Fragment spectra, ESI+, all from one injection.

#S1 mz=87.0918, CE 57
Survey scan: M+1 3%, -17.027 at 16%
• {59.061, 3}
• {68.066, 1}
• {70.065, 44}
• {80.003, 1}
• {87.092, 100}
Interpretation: Likely formula C4H10N2 ([M+H]+, ion C4H11N2+). Estimated probability 0.95. Retention time: 8.0 min.
Structure candidates for C4H10N2 [M+H]+, most likely first: Piperazine, C1CNCCN1, p=0.35; pyrrolidin-3-amine, NC1CCNC1, p=0.20; something else, p=0.45
Annotated peaks: 59.061: C2H7N2+; 70.065: C4H8N+; 87.092: C4H11N2+ precursor

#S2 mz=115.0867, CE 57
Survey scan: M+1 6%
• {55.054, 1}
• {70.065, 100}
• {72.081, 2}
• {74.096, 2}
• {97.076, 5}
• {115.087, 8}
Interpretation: Ion formula C5H11N2O+; adduct and structure open. Estimated probability 1.00. Retention time: 8.1 min.
Structure candidates, most likely first: 3-aminopiperidin-2-one, NC1CCCNC1=O as [M+H]+, p=0.34; Ornithine, NCCCC(N)C(=O)O as [M+H-H2O]+, p=0.28; prolinamide, NC(=O)C1CCCN1 as [M+H]+, p=0.07; something else, p=0.31
Annotated peaks: 70.065: C4H8N+; 97.076: C5H9N2+; 115.087: C5H11N2O+ precursor

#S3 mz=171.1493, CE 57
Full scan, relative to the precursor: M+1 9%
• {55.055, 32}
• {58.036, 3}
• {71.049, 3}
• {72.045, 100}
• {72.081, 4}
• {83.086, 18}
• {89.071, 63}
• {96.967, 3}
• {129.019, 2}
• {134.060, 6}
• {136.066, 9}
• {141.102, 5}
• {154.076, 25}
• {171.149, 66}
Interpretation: Likely formula C9H18N2O ([M+H]+, ion C9H19N2O+). Estimated probability 0.87. Retention time: 8.1 min.
Structure candidates for C9H18N2O [M+H]+, most likely first: 3-Cyclohexyl-1,1-dimethylurea, CN(C)C(=O)NC1CCCCC1, p=0.27; something else, p=0.73
Annotated peaks: 55.055: C4H7+; 72.045: C3H6NO+; 83.086: C6H11+; 89.071: C3H9N2O+; 141.102: C7H13N2O+; 171.149: C9H19N2O+ precursor

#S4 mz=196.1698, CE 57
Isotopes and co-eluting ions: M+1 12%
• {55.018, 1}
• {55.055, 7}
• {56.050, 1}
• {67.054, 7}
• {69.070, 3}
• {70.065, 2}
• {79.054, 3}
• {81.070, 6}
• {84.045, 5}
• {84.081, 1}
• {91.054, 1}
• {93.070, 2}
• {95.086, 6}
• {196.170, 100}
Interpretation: Likely formula C12H21NO ([M+H]+, ion C12H22NO+). Estimated probability 0.74. Retention time: 8.1 min.
Structure candidates for C12H21NO [M+H]+, most likely first: 5-[(E)-oct-1-enyl]pyrrolidin-2-one, CCCCCCC=CC1CCC(=O)N1, p=0.16; something else, p=0.84
Annotated peaks: 55.018: C3H3O+; 55.055: C4H7+; 56.050: C3H6N+; 67.054: C5H7+; 69.070: C5H9+; 70.065: C4H8N+; 79.054: C6H7+; 81.070: C6H9+; 84.045: C4H6NO+; 84.081: C5H10N+; 91.054: C7H7+; 93.070: C7H9+; 95.086: C7H11+; 196.170: C12H22NO+ precursor

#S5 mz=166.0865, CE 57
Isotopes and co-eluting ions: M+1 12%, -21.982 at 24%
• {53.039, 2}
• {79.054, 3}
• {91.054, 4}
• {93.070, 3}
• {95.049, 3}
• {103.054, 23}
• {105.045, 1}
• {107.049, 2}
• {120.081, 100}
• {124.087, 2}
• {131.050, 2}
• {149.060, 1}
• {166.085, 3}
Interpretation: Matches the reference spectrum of Phenylalanine. Formula C9H11NO2, ion [M+H]+, structure NC(Cc1ccccc1)C(=O)O. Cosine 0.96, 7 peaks. Retention time: 8.1 min.
Annotated peaks: 79.054: C6H7+; 91.054: C7H7+; 93.070: C7H9+; 103.054: C8H7+; 107.049: C7H7O+; 120.081: C8H10N+; 131.050: C9H7O+; 166.085: C9H12NO2+ precursor

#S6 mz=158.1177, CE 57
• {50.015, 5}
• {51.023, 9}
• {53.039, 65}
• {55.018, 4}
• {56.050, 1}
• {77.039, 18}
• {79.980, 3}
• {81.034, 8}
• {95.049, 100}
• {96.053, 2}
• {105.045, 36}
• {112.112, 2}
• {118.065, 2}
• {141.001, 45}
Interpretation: Ion formula C8H16NO2+; adduct and structure open. Estimated probability 0.98. Retention time: 8.1 min.
Annotated peaks: 51.023: C4H3+; 53.039: C4H5+; 77.039: C6H5+; 81.034: C5H5O+; 95.049: C6H7O+

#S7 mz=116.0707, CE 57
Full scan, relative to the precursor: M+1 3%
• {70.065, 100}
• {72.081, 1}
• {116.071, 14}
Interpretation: Best structure, with high confidence: Proline, O=C(O)C1CCCN1 (C5H9NO2, [M+H]+). Estimated probability 0.96. Retention time: 8.1 min.
Structure candidates for C5H9NO2 [M+H]+, most likely first: Proline, O=C(O)C1CCCN1, p=0.96; something else, p=0.04
Annotated peaks: 70.065: C4H8N+ pyrrolinium (proline/pyrrolidine immonium); 116.071: C5H10NO2+ precursor

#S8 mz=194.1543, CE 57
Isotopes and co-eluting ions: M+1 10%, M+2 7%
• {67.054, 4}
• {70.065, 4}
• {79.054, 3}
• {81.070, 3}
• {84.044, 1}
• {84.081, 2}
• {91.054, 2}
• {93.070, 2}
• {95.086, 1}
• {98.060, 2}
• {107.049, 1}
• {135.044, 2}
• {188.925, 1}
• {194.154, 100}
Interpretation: Likely formula C12H19NO ([M+H]+, ion C12H20NO+). Estimated probability 0.86. Retention time: 8.1 min.
Structure candidates for C12H19NO [M+H]+, most likely first: 1-azatricyclo[7.3.1.05,13]tridecan-2-one, O=C1CCC2CCCC3CCCN1C32, p=0.15; 4-methyl-9-azatricyclo[7.3.0.03,5]dodecan-8-one, CC1C2CCC(=O)N3CCCC3CC12, p=0.06; C=CCC1CCCC(=O)N2CCCC12, p=0.05; something else, p=0.74
Annotated peaks: 67.054: C5H7+; 70.065: C4H8N+; 79.054: C6H7+; 81.070: C6H9+; 84.044: C4H6NO+; 84.081: C5H10N+; 91.054: C7H7+; 93.070: C7H9+; 95.086: C7H11+; 98.060: C5H8NO+; 107.049: C7H7O+; 194.154: C12H20NO+ precursor

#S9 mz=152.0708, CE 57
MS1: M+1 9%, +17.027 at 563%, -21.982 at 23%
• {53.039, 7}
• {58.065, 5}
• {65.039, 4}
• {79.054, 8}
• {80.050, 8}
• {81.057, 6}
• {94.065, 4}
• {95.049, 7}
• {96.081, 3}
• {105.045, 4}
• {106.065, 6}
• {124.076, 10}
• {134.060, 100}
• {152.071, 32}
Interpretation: Ion formula C8H10NO2+; adduct and structure open. Estimated probability 1.00. Retention time: 8.1 min.
Annotated peaks: 53.039: C4H5+; 79.054: C6H7+; 80.050: C5H6N+; 94.065: C6H8N+; 95.049: C6H7O+; 106.065: C7H8N+; 124.076: C7H10NO+; 134.060: C8H8NO+; 152.071: C8H10NO2+ precursor

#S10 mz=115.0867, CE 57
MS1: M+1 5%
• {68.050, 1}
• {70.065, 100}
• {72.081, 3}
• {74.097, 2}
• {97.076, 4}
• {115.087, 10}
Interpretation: Ion formula C5H11N2O+; adduct and structure open. Estimated probability 1.00. Retention time: 8.1 min.
Structure candidates, most likely first: 3-aminopiperidin-2-one, NC1CCCNC1=O as [M+H]+, p=0.34; Ornithine, NCCCC(N)C(=O)O as [M+H-H2O]+, p=0.28; prolinamide, NC(=O)C1CCCN1 as [M+H]+, p=0.07; something else, p=0.31
Annotated peaks: 70.065: C4H8N+; 97.076: C5H9N2+; 115.087: C5H11N2O+ precursor

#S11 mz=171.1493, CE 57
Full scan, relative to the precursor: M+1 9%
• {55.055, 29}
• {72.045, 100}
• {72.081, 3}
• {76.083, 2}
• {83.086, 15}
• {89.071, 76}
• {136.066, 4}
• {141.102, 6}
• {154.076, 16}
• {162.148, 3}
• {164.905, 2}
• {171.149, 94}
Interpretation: Likely formula C9H18N2O ([M+H]+, ion C9H19N2O+). Estimated probability 0.88. Retention time: 8.1 min.
Structure candidates for C9H18N2O [M+H]+, most likely first: 3-Cyclohexyl-1,1-dimethylurea, CN(C)C(=O)NC1CCCCC1, p=0.27; something else, p=0.73
Annotated peaks: 55.055: C4H7+; 72.045: C3H6NO+; 83.086: C6H11+; 89.071: C3H9N2O+; 141.102: C7H13N2O+; 171.149: C9H19N2O+ precursor

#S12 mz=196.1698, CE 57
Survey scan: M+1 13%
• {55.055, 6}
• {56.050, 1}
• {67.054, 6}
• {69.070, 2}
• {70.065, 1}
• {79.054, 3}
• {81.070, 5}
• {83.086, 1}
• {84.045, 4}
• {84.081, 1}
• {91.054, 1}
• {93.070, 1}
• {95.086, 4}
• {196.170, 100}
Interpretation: Likely formula C12H21NO ([M+H]+, ion C12H22NO+). Estimated probability 0.75. Retention time: 8.1 min.
Structure candidates for C12H21NO [M+H]+, most likely first: 5-[(E)-oct-1-enyl]pyrrolidin-2-one, CCCCCCC=CC1CCC(=O)N1, p=0.17; something else, p=0.83
Annotated peaks: 55.055: C4H7+; 56.050: C3H6N+; 67.054: C5H7+; 69.070: C5H9+; 70.065: C4H8N+; 79.054: C6H7+; 81.070: C6H9+; 83.086: C6H11+; 84.045: C4H6NO+; 84.081: C5H10N+; 91.054: C7H7+; 93.070: C7H9+; 95.086: C7H11+; 196.170: C12H22NO+ precursor

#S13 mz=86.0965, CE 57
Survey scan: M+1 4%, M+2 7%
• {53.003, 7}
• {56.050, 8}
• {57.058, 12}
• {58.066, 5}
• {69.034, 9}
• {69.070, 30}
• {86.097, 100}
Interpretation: Ion formula C5H12N+; adduct and structure open. Possibly formed in the source. Estimated probability 1.00. Retention time: 8.2 min.
Annotated peaks: 56.050: C3H6N+; 58.066: C3H8N+; 69.070: C5H9+; 86.097: C5H12N+ precursor

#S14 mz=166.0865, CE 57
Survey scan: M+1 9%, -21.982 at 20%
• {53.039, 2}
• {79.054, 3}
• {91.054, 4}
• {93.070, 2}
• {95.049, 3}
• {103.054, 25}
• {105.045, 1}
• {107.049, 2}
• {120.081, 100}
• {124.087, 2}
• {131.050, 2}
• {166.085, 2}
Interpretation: C9H11NO2, seen as [M+H]+. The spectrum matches Phenylalanine, NC(Cc1ccccc1)C(=O)O (MSI level 2). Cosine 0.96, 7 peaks. Retention time: 8.2 min.
Annotated peaks: 79.054: C6H7+; 91.054: C7H7+; 93.070: C7H9+; 103.054: C8H7+; 107.049: C7H7O+; 120.081: C8H10N+; 131.050: C9H7O+; 166.085: C9H12NO2+ precursor

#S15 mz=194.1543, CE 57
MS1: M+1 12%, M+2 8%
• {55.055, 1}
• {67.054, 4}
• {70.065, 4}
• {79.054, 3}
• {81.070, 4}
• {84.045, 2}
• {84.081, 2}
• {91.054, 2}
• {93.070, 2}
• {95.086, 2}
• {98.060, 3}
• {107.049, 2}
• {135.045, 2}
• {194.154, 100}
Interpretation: Likely formula C12H19NO ([M+H]+, ion C12H20NO+). Estimated probability 0.86. Retention time: 8.2 min.
Structure candidates for C12H19NO [M+H]+, most likely first: 1-azatricyclo[7.3.1.05,13]tridecan-2-one, O=C1CCC2CCCC3CCCN1C32, p=0.15; 4-methyl-9-azatricyclo[7.3.0.03,5]dodecan-8-one, CC1C2CCC(=O)N3CCCC3CC12, p=0.06; C=CCC1CCCC(=O)N2CCCC12, p=0.05; something else, p=0.74
Annotated peaks: 55.055: C4H7+; 67.054: C5H7+; 70.065: C4H8N+; 79.054: C6H7+; 81.070: C6H9+; 84.045: C4H6NO+; 84.081: C5H10N+; 91.054: C7H7+; 93.070: C7H9+; 95.086: C7H11+; 98.060: C5H8NO+; 107.049: C7H7O+; 194.154: C12H20NO+ precursor

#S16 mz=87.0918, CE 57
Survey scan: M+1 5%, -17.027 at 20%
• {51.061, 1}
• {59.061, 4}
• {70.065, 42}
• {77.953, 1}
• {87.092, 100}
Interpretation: Likely formula C4H10N2 ([M+H]+, ion C4H11N2+). Estimated probability 0.95. Retention time: 8.2 min.
Structure candidates for C4H10N2 [M+H]+, most likely first: Piperazine, C1CNCCN1, p=0.35; pyrrolidin-3-amine, NC1CCNC1, p=0.20; something else, p=0.45
Annotated peaks: 59.061: C2H7N2+; 70.065: C4H8N+; 87.092: C4H11N2+ precursor

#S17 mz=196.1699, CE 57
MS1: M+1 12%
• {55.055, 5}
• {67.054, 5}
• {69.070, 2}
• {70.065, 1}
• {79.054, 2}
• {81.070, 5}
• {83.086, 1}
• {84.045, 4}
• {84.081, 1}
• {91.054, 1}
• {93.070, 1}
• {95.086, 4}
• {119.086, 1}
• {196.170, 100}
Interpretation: Likely formula C12H21NO ([M+H]+, ion C12H22NO+). Estimated probability 0.75. Retention time: 8.2 min.
Structure candidates for C12H21NO [M+H]+, most likely first: 5-[(E)-oct-1-enyl]pyrrolidin-2-one, CCCCCCC=CC1CCC(=O)N1, p=0.16; something else, p=0.84
Annotated peaks: 55.055: C4H7+; 67.054: C5H7+; 69.070: C5H9+; 70.065: C4H8N+; 79.054: C6H7+; 81.070: C6H9+; 83.086: C6H11+; 84.045: C4H6NO+; 84.081: C5H10N+; 91.054: C7H7+; 93.070: C7H9+; 95.086: C7H11+; 119.086: C9H11+; 196.170: C12H22NO+ precursor

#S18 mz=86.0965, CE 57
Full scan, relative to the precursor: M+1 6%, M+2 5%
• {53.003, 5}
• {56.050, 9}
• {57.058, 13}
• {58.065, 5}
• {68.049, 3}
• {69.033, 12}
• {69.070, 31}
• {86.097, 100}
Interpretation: Ion formula C5H12N+; adduct and structure open. Possibly formed in the source. Estimated probability 1.00. Retention time: 8.2 min.
Annotated peaks: 56.050: C3H6N+; 58.065: C3H8N+; 69.070: C5H9+; 86.097: C5H12N+ precursor

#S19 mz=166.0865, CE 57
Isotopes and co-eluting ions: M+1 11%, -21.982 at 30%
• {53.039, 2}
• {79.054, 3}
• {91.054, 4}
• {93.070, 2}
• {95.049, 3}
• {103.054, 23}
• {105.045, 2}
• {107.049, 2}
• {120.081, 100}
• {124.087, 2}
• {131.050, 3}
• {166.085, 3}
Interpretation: [M+H]+, C9H11NO2, NC(Cc1ccccc1)C(=O)O, Phenylalanine [level 2] No standard was run, so an isomer is possible. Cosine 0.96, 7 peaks. Retention time: 8.2 min.
Annotated peaks: 79.054: C6H7+; 91.054: C7H7+; 93.070: C7H9+; 103.054: C8H7+; 107.049: C7H7O+; 120.081: C8H10N+; 131.050: C9H7O+; 166.085: C9H12NO2+ precursor

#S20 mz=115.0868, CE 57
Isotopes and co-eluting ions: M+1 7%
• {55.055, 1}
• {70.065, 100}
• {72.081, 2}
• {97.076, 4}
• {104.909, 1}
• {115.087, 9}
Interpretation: Ion formula C5H11N2O+; adduct and structure open. Estimated probability 1.00. Retention time: 8.2 min.
Structure candidates, most likely first: 3-aminopiperidin-2-one, NC1CCCNC1=O as [M+H]+, p=0.34; Ornithine, NCCCC(N)C(=O)O as [M+H-H2O]+, p=0.28; prolinamide, NC(=O)C1CCCN1 as [M+H]+, p=0.07; something else, p=0.31
Annotated peaks: 70.065: C4H8N+; 115.087: C5H11N2O+ precursor

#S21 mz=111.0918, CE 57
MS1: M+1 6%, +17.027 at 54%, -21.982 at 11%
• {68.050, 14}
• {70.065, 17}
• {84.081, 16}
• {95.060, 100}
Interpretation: Ion formula C6H11N2+; adduct and structure open. Estimated probability 1.00. Retention time: 8.3 min.
Annotated peaks: 68.050: C4H6N+; 70.065: C4H8N+; 84.081: C5H10N+; 95.060: C5H7N2+

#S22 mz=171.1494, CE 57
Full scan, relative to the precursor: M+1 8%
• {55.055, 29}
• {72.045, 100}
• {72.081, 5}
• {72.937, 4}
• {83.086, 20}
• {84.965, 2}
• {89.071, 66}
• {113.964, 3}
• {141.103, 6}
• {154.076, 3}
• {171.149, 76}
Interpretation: Likely formula C9H18N2O ([M+H]+, ion C9H19N2O+). Estimated probability 0.89. Retention time: 8.3 min.
Structure candidates for C9H18N2O [M+H]+, most likely first: 3-Cyclohexyl-1,1-dimethylurea, CN(C)C(=O)NC1CCCCC1, p=0.28; something else, p=0.72
Annotated peaks: 55.055: C4H7+; 72.045: C3H6NO+; 72.081: C4H10N+; 83.086: C6H11+; 89.071: C3H9N2O+; 141.103: C7H13N2O+; 171.149: C9H19N2O+ precursor

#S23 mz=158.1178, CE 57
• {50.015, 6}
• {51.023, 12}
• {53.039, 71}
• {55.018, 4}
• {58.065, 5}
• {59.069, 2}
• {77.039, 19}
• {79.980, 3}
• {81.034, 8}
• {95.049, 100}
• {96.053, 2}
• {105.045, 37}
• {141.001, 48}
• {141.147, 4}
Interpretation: Ion formula C8H16NO2+; adduct and structure open. Estimated probability 0.98. Retention time: 8.3 min.
Annotated peaks: 51.023: C4H3+; 53.039: C4H5+; 58.065: C3H8N+; 77.039: C6H5+; 81.034: C5H5O+; 95.049: C6H7O+

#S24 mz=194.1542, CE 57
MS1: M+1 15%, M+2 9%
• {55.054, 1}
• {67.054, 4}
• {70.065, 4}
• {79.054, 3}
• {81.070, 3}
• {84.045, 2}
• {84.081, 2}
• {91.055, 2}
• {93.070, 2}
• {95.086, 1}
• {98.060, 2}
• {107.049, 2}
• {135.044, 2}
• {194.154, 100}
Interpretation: Likely formula C12H19NO ([M+H]+, ion C12H20NO+). Estimated probability 0.85. Retention time: 8.3 min.
Structure candidates for C12H19NO [M+H]+, most likely first: 1-azatricyclo[7.3.1.05,13]tridecan-2-one, O=C1CCC2CCCC3CCCN1C32, p=0.15; 4-methyl-9-azatricyclo[7.3.0.03,5]dodecan-8-one, CC1C2CCC(=O)N3CCCC3CC12, p=0.06; C=CCC1CCCC(=O)N2CCCC12, p=0.05; something else, p=0.74
Annotated peaks: 55.054: C4H7+; 67.054: C5H7+; 70.065: C4H8N+; 79.054: C6H7+; 81.070: C6H9+; 84.045: C4H6NO+; 84.081: C5H10N+; 91.055: C7H7+; 93.070: C7H9+; 95.086: C7H11+; 98.060: C5H8NO+; 107.049: C7H7O+; 194.154: C12H20NO+ precursor

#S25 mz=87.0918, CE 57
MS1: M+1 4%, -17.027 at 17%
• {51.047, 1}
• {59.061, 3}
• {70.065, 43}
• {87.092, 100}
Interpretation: Ion formula C4H11N2+; adduct and structure open. Estimated probability 0.97. Retention time: 8.3 min.
Annotated peaks: 59.061: C2H7N2+; 70.065: C4H8N+; 87.092: C4H11N2+ precursor

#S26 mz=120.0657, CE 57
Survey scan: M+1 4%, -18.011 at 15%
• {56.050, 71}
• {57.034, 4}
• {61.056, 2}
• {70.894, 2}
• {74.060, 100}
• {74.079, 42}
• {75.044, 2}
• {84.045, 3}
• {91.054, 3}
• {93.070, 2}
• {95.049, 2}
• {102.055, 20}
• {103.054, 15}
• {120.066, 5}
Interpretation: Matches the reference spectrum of threonine. Formula C4H9NO3, ion [M+H]+, structure CC(O)C(N)C(=O)O. Alternative with the same formula: Homoserine (NC(CCO)C(=O)O). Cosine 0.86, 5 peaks. Retention time: 8.3 min.
Annotated peaks: 56.050: C3H6N+; 57.034: C3H5O+; 74.060: C3H8NO+; 84.045: C4H6NO+; 102.055: C4H8NO2+; 120.066: C4H10NO3+ precursor

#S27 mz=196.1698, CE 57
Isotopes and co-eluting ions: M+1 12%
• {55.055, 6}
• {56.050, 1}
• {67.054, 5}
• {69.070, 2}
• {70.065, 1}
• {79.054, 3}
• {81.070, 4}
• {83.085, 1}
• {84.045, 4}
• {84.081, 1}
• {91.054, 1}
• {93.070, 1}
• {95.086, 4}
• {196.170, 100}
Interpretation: Likely formula C12H21NO ([M+H]+, ion C12H22NO+). Estimated probability 0.75. Retention time: 8.3 min.
Structure candidates for C12H21NO [M+H]+, most likely first: 5-[(E)-oct-1-enyl]pyrrolidin-2-one, CCCCCCC=CC1CCC(=O)N1, p=0.17; something else, p=0.83
Annotated peaks: 55.055: C4H7+; 56.050: C3H6N+; 67.054: C5H7+; 69.070: C5H9+; 70.065: C4H8N+; 79.054: C6H7+; 81.070: C6H9+; 83.085: C6H11+; 84.045: C4H6NO+; 84.081: C5H10N+; 91.054: C7H7+; 93.070: C7H9+; 95.086: C7H11+; 196.170: C12H22NO+ precursor

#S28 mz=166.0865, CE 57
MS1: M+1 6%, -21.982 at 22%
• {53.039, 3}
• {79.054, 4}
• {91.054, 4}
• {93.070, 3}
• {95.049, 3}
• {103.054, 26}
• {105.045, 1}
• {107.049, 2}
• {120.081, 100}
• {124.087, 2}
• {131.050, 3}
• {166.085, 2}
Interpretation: Phenylalanine, C9H11NO2, [M+H]+, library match (level 2). SMILES NC(Cc1ccccc1)C(=O)O. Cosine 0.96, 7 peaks. Retention time: 8.3 min.
Annotated peaks: 53.039: C4H5+; 79.054: C6H7+; 91.054: C7H7+; 93.070: C7H9+; 95.049: C6H7O+; 103.054: C8H7+; 107.049: C7H7O+; 120.081: C8H10N+; 166.085: C9H12NO2+ precursor

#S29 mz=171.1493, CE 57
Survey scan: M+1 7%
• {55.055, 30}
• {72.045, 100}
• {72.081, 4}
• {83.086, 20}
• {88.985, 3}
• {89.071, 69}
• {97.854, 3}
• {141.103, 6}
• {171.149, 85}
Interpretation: Likely formula C9H18N2O ([M+H]+, ion C9H19N2O+). Estimated probability 0.89. Retention time: 8.4 min.
Structure candidates for C9H18N2O [M+H]+, most likely first: 3-Cyclohexyl-1,1-dimethylurea, CN(C)C(=O)NC1CCCCC1, p=0.28; something else, p=0.72
Annotated peaks: 55.055: C4H7+; 72.045: C3H6NO+; 83.086: C6H11+; 89.071: C3H9N2O+; 141.103: C7H13N2O+; 171.149: C9H19N2O+ precursor

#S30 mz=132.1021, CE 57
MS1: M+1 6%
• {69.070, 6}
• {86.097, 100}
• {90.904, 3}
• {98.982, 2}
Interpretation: Ion formula C6H14NO2+; adduct and structure open. Possibly formed in the source. Estimated probability 1.00. Retention time: 8.4 min.
Annotated peaks: 69.070: C5H9+; 86.097: C5H12N+

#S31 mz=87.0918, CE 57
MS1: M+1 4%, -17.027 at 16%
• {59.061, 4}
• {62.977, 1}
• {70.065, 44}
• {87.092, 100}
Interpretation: Ion formula C4H11N2+; adduct and structure open. Estimated probability 0.99. Retention time: 8.4 min.
Annotated peaks: 59.061: C2H7N2+; 70.065: C4H8N+; 87.092: C4H11N2+ precursor

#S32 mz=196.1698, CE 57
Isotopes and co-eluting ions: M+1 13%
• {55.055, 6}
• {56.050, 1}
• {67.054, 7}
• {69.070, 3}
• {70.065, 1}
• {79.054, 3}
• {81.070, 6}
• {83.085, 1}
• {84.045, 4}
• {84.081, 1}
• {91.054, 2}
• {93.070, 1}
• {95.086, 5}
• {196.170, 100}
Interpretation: Likely formula C12H21NO ([M+H]+, ion C12H22NO+). Estimated probability 0.74. Retention time: 8.4 min.
Structure candidates for C12H21NO [M+H]+, most likely first: 5-[(E)-oct-1-enyl]pyrrolidin-2-one, CCCCCCC=CC1CCC(=O)N1, p=0.16; something else, p=0.84
Annotated peaks: 55.055: C4H7+; 56.050: C3H6N+; 67.054: C5H7+; 69.070: C5H9+; 70.065: C4H8N+; 79.054: C6H7+; 81.070: C6H9+; 83.085: C6H11+; 84.045: C4H6NO+; 84.081: C5H10N+; 91.054: C7H7+; 93.070: C7H9+; 95.086: C7H11+; 196.170: C12H22NO+ precursor

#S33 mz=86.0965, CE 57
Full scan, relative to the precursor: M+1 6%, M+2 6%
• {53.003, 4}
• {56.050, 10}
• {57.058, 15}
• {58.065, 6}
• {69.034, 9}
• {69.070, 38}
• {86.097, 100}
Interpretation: Ion formula C5H12N+; adduct and structure open. Estimated probability 1.00. Retention time: 8.4 min.
Annotated peaks: 56.050: C3H6N+; 58.065: C3H8N+; 69.070: C5H9+; 86.097: C5H12N+ precursor

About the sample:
Organism listed for the study: Eggerthella lenta
Mass spectrometer: Thermo Q Exactive HF hybrid Orbitrap
Sample: time: 56; arg group: R; chromatography: HILIC; ACQUITY UPLC BEH Amide (150 x 2.1mm,1.7um); strain: 2243; sample: R_2243_TP4i_1; material: Bacterial culture supernatant
Data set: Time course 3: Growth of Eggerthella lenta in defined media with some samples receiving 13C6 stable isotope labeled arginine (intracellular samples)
